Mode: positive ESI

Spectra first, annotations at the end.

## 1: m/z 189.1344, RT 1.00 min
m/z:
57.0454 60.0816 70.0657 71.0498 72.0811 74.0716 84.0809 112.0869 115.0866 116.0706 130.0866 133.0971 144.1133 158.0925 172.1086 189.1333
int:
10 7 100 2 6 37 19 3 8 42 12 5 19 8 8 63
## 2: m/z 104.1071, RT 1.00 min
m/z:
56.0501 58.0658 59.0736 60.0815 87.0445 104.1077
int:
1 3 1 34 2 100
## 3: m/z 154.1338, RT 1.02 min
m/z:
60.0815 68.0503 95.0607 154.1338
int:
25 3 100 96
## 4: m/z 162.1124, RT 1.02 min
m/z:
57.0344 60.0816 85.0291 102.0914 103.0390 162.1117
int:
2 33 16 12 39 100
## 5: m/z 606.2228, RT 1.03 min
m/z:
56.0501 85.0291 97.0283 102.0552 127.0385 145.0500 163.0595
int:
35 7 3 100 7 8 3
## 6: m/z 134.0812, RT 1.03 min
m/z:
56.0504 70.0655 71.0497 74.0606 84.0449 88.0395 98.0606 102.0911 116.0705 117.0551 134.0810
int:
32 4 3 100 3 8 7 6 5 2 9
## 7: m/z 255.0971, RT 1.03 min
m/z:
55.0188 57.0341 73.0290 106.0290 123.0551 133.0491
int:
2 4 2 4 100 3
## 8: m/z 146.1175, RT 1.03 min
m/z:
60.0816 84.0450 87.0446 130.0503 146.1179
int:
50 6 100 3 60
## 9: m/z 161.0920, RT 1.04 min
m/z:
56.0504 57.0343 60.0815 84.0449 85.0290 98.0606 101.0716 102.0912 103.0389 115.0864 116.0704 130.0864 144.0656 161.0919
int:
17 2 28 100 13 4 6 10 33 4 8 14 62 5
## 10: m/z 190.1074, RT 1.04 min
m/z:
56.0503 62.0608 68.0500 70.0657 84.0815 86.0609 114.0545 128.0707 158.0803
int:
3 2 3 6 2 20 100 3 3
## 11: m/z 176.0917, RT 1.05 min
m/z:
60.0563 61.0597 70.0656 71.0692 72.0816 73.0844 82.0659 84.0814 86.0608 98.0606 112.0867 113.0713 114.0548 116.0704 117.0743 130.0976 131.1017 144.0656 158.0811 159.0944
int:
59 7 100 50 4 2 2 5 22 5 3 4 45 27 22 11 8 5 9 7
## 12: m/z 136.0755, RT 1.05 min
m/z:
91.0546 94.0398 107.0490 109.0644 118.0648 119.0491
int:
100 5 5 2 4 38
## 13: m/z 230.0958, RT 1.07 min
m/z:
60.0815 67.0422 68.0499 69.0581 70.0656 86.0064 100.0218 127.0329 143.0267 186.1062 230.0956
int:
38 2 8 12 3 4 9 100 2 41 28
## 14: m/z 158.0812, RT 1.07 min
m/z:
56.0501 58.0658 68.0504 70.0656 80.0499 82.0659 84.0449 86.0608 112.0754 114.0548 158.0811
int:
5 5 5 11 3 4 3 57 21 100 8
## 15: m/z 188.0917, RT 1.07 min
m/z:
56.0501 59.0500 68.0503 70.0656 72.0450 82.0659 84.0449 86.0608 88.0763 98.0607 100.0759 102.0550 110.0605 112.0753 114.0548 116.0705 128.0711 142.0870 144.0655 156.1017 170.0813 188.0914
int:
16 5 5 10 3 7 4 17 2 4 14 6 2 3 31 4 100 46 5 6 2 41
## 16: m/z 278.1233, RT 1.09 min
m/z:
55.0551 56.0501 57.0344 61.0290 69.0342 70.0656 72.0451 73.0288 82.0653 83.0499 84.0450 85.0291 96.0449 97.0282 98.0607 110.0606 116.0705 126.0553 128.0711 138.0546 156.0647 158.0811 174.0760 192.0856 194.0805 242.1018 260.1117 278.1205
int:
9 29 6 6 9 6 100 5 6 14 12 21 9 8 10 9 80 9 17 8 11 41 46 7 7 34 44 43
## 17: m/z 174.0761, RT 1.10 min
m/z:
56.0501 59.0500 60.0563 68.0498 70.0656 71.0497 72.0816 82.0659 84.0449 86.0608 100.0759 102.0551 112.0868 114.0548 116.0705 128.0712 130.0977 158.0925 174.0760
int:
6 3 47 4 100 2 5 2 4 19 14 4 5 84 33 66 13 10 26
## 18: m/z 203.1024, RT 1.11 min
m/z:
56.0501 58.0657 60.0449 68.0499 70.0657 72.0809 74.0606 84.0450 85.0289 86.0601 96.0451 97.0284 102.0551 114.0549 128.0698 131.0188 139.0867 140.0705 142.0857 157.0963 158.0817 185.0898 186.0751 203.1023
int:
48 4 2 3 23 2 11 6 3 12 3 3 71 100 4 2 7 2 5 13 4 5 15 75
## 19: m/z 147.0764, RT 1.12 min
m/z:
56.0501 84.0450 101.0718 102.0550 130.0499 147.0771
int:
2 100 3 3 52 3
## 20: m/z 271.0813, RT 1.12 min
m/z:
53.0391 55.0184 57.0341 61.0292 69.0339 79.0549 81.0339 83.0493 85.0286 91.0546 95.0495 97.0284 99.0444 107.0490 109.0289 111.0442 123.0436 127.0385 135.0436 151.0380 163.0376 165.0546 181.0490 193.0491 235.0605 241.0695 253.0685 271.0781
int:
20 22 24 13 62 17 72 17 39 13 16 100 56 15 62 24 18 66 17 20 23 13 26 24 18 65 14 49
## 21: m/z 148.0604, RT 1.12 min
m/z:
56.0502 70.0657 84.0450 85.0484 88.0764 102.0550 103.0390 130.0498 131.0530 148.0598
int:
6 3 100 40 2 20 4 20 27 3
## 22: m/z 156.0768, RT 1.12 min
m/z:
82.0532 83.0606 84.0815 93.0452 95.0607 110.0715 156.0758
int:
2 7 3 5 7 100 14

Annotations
1 (189.1344): [M+H]+, C7H16N4O2, N(C)=C(N)NCCCC(N)C(=O)O, Targinine [level 2] Stereochemistry is not determined. Class: Organic acids and derivatives / Carboxylic acids and derivatives.
Peak assignments: 189.1333 precursor | 172.1086 C7H14N3O2+ (loss of NH3) | 158.0925 C6H12N3O2+ (loss of CH5N) | 144.1133 C6H14N3O+ (loss of CH3NO) | 133.0971 C5H13N2O2+ (piece *NCCCC(N)C(=O)O) | 116.0706 C5H10NO2+ (piece *CCCC(N)C(=O)O) | 115.0866 C5H11N2O+ (loss of C2H6N2O) | 112.0869 C5H10N3+ (loss of C2H7NO2) | 72.0811 C4H10N+ (loss of C3H7N3O2) | 71.0498 C4H7O+ (loss of C3H10N4O) | 70.0657 C4H8N+ (loss of C3H9N3O2) | 57.0454 C2H5N2+ (loss of C5H12N2O2)
2 (104.1071): [M]+ of C5H14NO: Choline, C[N+](C)(C)CCO. Likely class: Organonitrogen compounds.
Chance of each structure for C5H14NO [M]+: Choline, C[N+](C)(C)CCO (0.93) | none of these (0.07)
Peak assignments: 104.1077 precursor | 60.0815 C3H10N+ protonated trimethylamine | 58.0658 C3H8N+ dimethyliminium
3 (154.1338): Ion formula C8H16N3+; adduct and structure open. Possibly formed in the source. Estimated probability 1.00.
Peak assignments: 154.1338 precursor | 95.0607 C5H7N2+ (loss of C3H9N) | 60.0815 C3H10N+ (loss of C5H6N2)
4 (162.1124): Ion formula C7H16NO3+; adduct and structure open. Likely class: Organonitrogen compounds. Estimated probability 1.00.
Peak assignments: 162.1117 precursor | 103.0390 C4H7O3+ (loss of C3H9N) | 102.0914 C5H12NO+ (loss of C2H4O2) | 85.0291 C4H5O2+ (loss of C3H11NO) | 60.0816 C3H10N+ (loss of C4H6O3) | 57.0344 C3H5O+ (loss of C4H11NO2)
5 (606.2228): Ion formula C22H40NO18+; adduct and structure open.
Peak assignments: 145.0500 C6H9O4+ | 127.0385 C6H7O3+ | 102.0552 C4H8NO2+ | 85.0291 C4H5O2+ | 56.0501 C3H6N+
6 (134.0812): Likely formula C5H11NO3 ([M+H]+, ion C5H12NO3+). Likely class: Carboxylic acids and derivatives.
Chance of each structure for C5H11NO3 [M+H]+: methyl (2S)-2-amino-4-hydroxybutanoate, COC(=O)C(N)CCO (in silico) (0.13) | methyl (2S,3S)-2-amino-3-hydroxybutanoate, COC(=O)C(N)C(C)O (0.05) | none of these (0.82)
Peak assignments: 134.0810 precursor | 116.0705 C5H10NO2+ (loss of H2O) | 98.0606 C5H8NO+ (loss of 2 H2O) | 88.0395 C3H6NO2+ (loss of C2H6O) | 74.0606 C3H8NO+ (loss of C2H4O2) | 70.0655 C4H8N+ (loss of CH2O2 + H2O) | 56.0504 C3H6N+ (loss of C2H6O3)
7 (255.0971): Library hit: Nicotinamide riboside; C11H15N2O5; [M]+; NC(=O)c1ccc[n+](C2OC(CO)C(O)C2O)c1. (Organic oxygen compounds > Organooxygen compounds).
Peak assignments: 133.0491 C5H9O4+ (piece *C1OC(CO)C(O)C1O) | 123.0551 C6H7N2O+ (loss of C5H8O4) | 106.0290 C6H4NO+ (loss of C5H11NO4) | 73.0290 C3H5O2+ (loss of C8H10N2O3) | 57.0341 C3H5O+ (loss of C8H10N2O4) | 55.0188 C3H3O+
8 (146.1175): Ion formula C7H16NO2+; adduct and structure open.
Peak assignments: 146.1179 precursor | 87.0446 C4H7O2+ (loss of C3H9N) | 84.0450 C4H6NO+ (loss of C3H10O) | 60.0816 C3H10N+ (loss of C4H6O2)
9 (161.0920): Ion formula C6H13N2O3+; adduct and structure open. Estimated probability 0.96.
Peak assignments: 161.0919 precursor | 144.0656 C6H10NO3+ (loss of NH3) | 116.0704 C5H10NO2+ (loss of CH3NO) | 103.0389 C4H7O3+ (loss of C2H6N2) | 102.0912 C5H12NO+ (loss of CHNO2) | 101.0716 C4H9N2O+ (loss of C2H4O2) | 98.0606 C5H8NO+ (loss of CH5NO2) | 85.0290 C4H5O2+ (loss of C2H8N2O) | 84.0449 C4H6NO+ (loss of C2H7NO2) | 60.0815 C3H10N+ (loss of C3H3NO3) | 56.0504 C3H6N+ (loss of C3H7NO3)
10 (190.1074): Ion formula C8H16NO4+; adduct and structure open. Likely class: Carboxylic acids and derivatives. Estimated probability 0.99.
Peak assignments: 114.0545 C5H8NO2+ (loss of C3H8O2) | 86.0609 C4H8NO+ (loss of C4H8O3) | 70.0657 C4H8N+ (loss of C4H8O4)
11 (176.0917): Likely formula C7H13NO4 ([M+H]+, ion C7H14NO4+). Likely class: Carboxylic acids and derivatives. Estimated probability 0.95.
Peak assignments: 158.0811 C7H12NO3+ (loss of H2O) | 144.0656 C6H10NO3+ (loss of CH4O) | 116.0704 C5H10NO2+ (loss of C2H4O2) | 114.0548 C5H8NO2+ (loss of C2H6O2) | 98.0606 C5H8NO+ (loss of C2H6O3) | 86.0608 C4H8NO+ (loss of C3H6O3) | 84.0814 C5H10N+ (loss of C2H4O4) | 72.0816 C4H10N+ (loss of C3H4O4) | 70.0656 C4H8N+ (loss of C3H6O4)
12 (136.0755): Ion formula C8H10NO+; adduct and structure open. Estimated probability 1.00.
Peak assignments: 119.0491 C8H7O+ (loss of NH3) | 107.0490 C7H7O+ (loss of CH3N) | 91.0546 C7H7+ (loss of CH3NO)
13 (230.0958): [M+H]+ of Ergothioneine (C9H15N3O2S); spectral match. C[N+](C)(C)C(Cc1c[nH]c(=S)[nH]1)C(=O)[O-]. Class: Organic acids and derivatives > Carboxylic acids and derivatives.
Peak assignments: 230.0956 precursor | 186.1062 C8H16N3S+ (loss of CO2) | 143.0267 C5H7N2OS+ (loss of C4H9NO) | 127.0329 C5H7N2S+ (loss of C4H9NO2) | 100.0218 C4H6NS+ (loss of C5H10N2O2) | 86.0064 C3H4NS+ (loss of C6H12N2O2) | 68.0499 C4H6N+ (loss of C5H10N2O2S) | 60.0815 C3H10N+ protonated trimethylamine
14 (158.0812): Ion formula C7H12NO3+; adduct and structure open. May be an in-source fragment of 16.
Peak assignments: 158.0811 precursor | 114.0548 C5H8NO2+ (loss of C2H4O) | 112.0754 C6H10NO+ (loss of CH2O2) | 86.0608 C4H8NO+ (loss of C3H4O2) | 82.0659 C5H8N+ (loss of C2H4O3) | 70.0656 C4H8N+ (loss of C3H4O3) | 68.0504 C4H6N+ (loss of C3H6O3) | 58.0658 C3H8N+ (loss of C4H4O3) | 56.0501 C3H6N+ (loss of C4H6O3)
15 (188.0917): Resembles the [M+H]+ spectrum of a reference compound (CC(=O)OCC(NC(C)C(=O)O)C(=O)O, m/z 220.0816); the precursor differs by -O2. Formula C8H13NO4, [M+H]+. The link is tentative.
Peak assignments: 188.0914 precursor | 170.0813 C8H12NO3+ (loss of H2O) | 142.0870 C7H12NO2+ (loss of CH2O2) | 128.0711 C6H10NO2+ (loss of C2H4O2) | 114.0548 C5H8NO2+ (loss of C3H6O2) | 110.0605 C6H8NO+ (loss of C2H6O3) | 100.0759 C5H10NO+ (loss of C3H4O3) | 86.0608 C4H8NO+ (loss of C4H6O3) | 84.0449 C4H6NO+ (loss of C4H8O3) | 82.0659 C5H8N+ (loss of C3H6O4) | 70.0656 C4H8N+ (loss of C4H6O4) | 68.0503 C4H6N+ (loss of C4H8O4) | 56.0501 C3H6N+ (loss of C5H8O4)
16 (278.1233): Likely formula C11H19NO7 ([M+H]+, ion C11H20NO7+). Estimated probability 0.82.
Peak assignments: 242.1018 C11H16NO5+ (loss of 2 H2O) | 194.0805 C10H12NO3+ (loss of CH8O4) | 174.0760 C7H12NO4+ (loss of C4H8O3) | 158.0811 C7H12NO3+ (loss of C4H8O4) | 156.0647 C7H10NO3+ (loss of C4H10O4) | 138.0546 C7H8NO2+ (loss of C4H12O5) | 128.0711 C6H10NO2+ (loss of C5H10O5) | 126.0553 C6H8NO2+ (loss of C5H12O5) | 116.0705 C5H10NO2+ (loss of C6H10O5) | 110.0606 C6H8NO+ (loss of C5H12O6) | 98.0607 C5H8NO+ (loss of C6H12O6) | 97.0282 C5H5O2+ (loss of C6H15NO5) | 96.0449 C5H6NO+ (loss of C6H14O6) | 85.0291 C4H5O2+ (loss of C7H15NO5) | 84.0450 C4H6NO+ (loss of C7H14O6) | 83.0499 C5H7O+ (loss of C6H13NO6) | 82.0653 C5H8N+ (loss of C6H12O7) | 73.0288 C3H5O2+ | 72.0451 C3H6NO+ | 70.0656 C4H8N+ | 69.0342 C4H5O+ | 61.0290 C2H5O2+ | 57.0344 C3H5O+ | 56.0501 C3H6N+ | 55.0551 C4H7+
17 (174.0761): Ion formula C7H12NO4+; adduct and structure open. Estimated probability 1.00. May be an in-source fragment of 16.
Peak assignments: 174.0760 precursor | 128.0712 C6H10NO2+ (loss of CH2O2) | 116.0705 C5H10NO2+ (loss of C2H2O2) | 114.0548 C5H8NO2+ (loss of C2H4O2) | 102.0551 C4H8NO2+ (loss of C3H4O2) | 100.0759 C5H10NO+ (loss of C2H2O3) | 86.0608 C4H8NO+ (loss of C3H4O3) | 72.0816 C4H10N+ (loss of C3H2O4) | 70.0656 C4H8N+ (loss of C3H4O4) | 68.0498 C4H6N+ (loss of C3H6O4) | 56.0501 C3H6N+ (loss of C4H6O4)
18 (203.1024): Ion formula C8H15N2O4+; adduct and structure open. Likely class: Carboxylic acids and derivatives. Estimated probability 1.00.
Peak assignments: 203.1023 precursor | 142.0857 C7H12NO2+ (loss of CH3NO2) | 139.0867 C7H11N2O+ (loss of CH2O2 + H2O) | 128.0698 C6H10NO2+ (loss of C2H5NO2) | 114.0549 C5H8NO2+ (loss of C3H7NO2) | 102.0551 C4H8NO2+ (loss of C4H7NO2) | 86.0601 C4H8NO+ (loss of C4H7NO3) | 84.0450 C4H6NO+ (loss of C4H9NO3) | 74.0606 C3H8NO+ (loss of C5H7NO3) | 70.0657 C4H8N+ (loss of C4H7NO4) | 56.0501 C3H6N+ (loss of C5H9NO4)
19 (147.0764): [M+H]+ of Glutamine (C5H10N2O3); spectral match. N=C(O)CCC(N)C(=O)O. Belongs to Organic acids and derivatives > Carboxylic acids and derivatives.
Peak assignments: 147.0771 precursor | 130.0499 C5H8NO3+ (loss of NH3) | 102.0550 C4H8NO2+ (loss of CH3NO) | 101.0718 C4H9N2O+ (loss of CH2O2) | 84.0450 C4H6NO+ (loss of CH5NO2) | 56.0501 C3H6N+ (loss of C2H5NO3)
20 (271.0813): Ion formula C12H15O7+; adduct and structure open.
Peak assignments: 235.0605 C12H11O5+ (loss of 2 H2O) | 193.0491 C10H9O4+ (loss of C2H6O3) | 181.0490 C9H9O4+ (loss of C3H6O3) | 165.0546 C9H9O3+ (loss of C3H6O4) | 135.0436 C8H7O2+ (loss of C4H8O5) | 127.0385 C6H7O3+ (loss of C6H8O4) | 123.0436 C7H7O2+ (loss of C5H8O5) | 111.0442 C6H7O2+ (loss of C6H8O5) | 109.0289 C6H5O2+ (loss of C6H10O5) | 107.0490 C7H7O+ (loss of C5H8O6) | 99.0444 C5H7O2+ (loss of C7H8O5) | 97.0284 C5H5O2+ (loss of C7H10O5) | 95.0495 C6H7O+ (loss of C6H8O6) | 91.0546 C7H7+ (loss of C5H8O7) | 85.0286 C4H5O2+ (loss of C8H10O5) | 83.0493 C5H7O+ (loss of C7H8O6) | 81.0339 C5H5O+ (loss of C7H10O6) | 79.0549 C6H7+ (loss of C6H8O7) | 69.0339 C4H5O+ | 61.0292 C2H5O2+ | 57.0341 C3H5O+ | 55.0184 C3H3O+ | 53.0391 C4H5+
21 (148.0604): C5H9NO4, seen as [M+H]+. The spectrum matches glutamic acid, NC(CCC(=O)O)C(=O)O (MSI level 2). Belongs to Organic acids and derivatives / Carboxylic acids and derivatives.
Peak assignments: 148.0598 precursor | 130.0498 C5H8NO3+ (loss of H2O) | 102.0550 C4H8NO2+ (loss of CH2O2) | 84.0450 C4H6NO+ (loss of CH2O2 + H2O) | 56.0502 C3H6N+ (loss of C2H4O4)
22 (156.0768): Putatively histidine (C6H9N3O2, [M+H]+): NC(Cc1cnc[nH]1)C(=O)O. Class: Carboxylic acids and derivatives.
Peak assignments: 156.0758 precursor | 110.0715 C5H8N3+ histidine immonium | 95.0607 C5H7N2+ (loss of CH3NO2) | 93.0452 C5H5N2+ (loss of CH5NO2) | 83.0606 C4H7N2+ (piece *Cc1cnc[nH]1)
